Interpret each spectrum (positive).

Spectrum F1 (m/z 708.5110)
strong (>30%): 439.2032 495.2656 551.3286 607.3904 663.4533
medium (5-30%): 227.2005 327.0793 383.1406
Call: No annotation. tR 775 s.

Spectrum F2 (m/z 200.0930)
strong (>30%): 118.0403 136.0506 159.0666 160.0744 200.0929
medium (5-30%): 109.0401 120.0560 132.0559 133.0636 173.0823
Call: Ion formula C10H10N5+; adduct and structure open. tR 781 s.
Annotated peaks: 118.0403 C6H4N3+; 120.0560 C6H6N3+; 132.0559 C7H6N3+; 133.0636 C7H7N3+•; 159.0666 C8H7N4+; 160.0744 C8H8N4+•; 173.0823 C9H9N4+; 200.0929 C10H10N5+ precursor

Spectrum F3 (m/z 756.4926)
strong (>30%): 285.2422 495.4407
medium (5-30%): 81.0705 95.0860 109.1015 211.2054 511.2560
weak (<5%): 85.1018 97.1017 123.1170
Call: SQDG 14:0_14:0, C37H70O12S, [M+NH4]+; sulfoquinovosyldiacylglycerol by its class-specific fragments. tR 784 s.
Annotated peaks: 81.0705 C6H9+; 85.1018 C6H13+; 95.0860 C7H11+; 109.1015 C8H13+; 123.1170 C9H15+; 211.2054 C14H27O+; 285.2422 C17H33O3+; 495.4407 C31H59O4+

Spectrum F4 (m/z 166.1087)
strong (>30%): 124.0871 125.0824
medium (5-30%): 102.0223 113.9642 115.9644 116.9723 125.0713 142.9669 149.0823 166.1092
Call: Ion formula C7H12N5+; adduct and structure open. tR 786 s.
Annotated peaks: 124.0871 C6H10N3+; 125.0824 C5H9N4+; 149.0823 C7H9N4+; 166.1092 C7H12N5+ precursor

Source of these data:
Source given for the study: environmental samples
Mass spectrometer: Q Exactive
Time: 20 h
Setting: coastal seawater pier
Dose: 10 ng
Material: seawater extracted on PPL resin
Storage ph: 7
Treatment: xenobiotic mix spike
Dataset: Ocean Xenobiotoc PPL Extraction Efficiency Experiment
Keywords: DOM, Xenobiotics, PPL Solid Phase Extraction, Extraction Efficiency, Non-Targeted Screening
